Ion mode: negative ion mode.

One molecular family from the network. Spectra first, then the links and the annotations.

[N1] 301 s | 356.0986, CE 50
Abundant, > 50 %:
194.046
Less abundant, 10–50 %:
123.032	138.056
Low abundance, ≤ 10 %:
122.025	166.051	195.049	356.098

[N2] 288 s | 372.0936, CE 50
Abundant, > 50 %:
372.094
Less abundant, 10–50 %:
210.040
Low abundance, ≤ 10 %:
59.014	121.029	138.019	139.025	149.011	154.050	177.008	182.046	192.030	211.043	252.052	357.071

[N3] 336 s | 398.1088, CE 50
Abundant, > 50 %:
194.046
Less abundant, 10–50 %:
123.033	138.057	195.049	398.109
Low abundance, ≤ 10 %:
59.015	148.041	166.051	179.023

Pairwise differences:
N3 = N1 +C2H2O (42.010)
N2 = N1 +O (15.995)

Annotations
N1: [M-H]- of HMBOA + O-Hex (C15H19NO9); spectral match. O1c2cc(OC)ccc2NC(=O)C1OC1OC(CO)C(O)C(O)C1O No standard was run, so an isomer is possible. Compound class: Organic oxygen compounds / Organooxygen compounds.
N3: Likely formula C17H21NO10 ([M-H]-, ion C17H20NO10-). Likely class: Benzoxazines.
N2: Composition C15H18NO10-; not identified further.
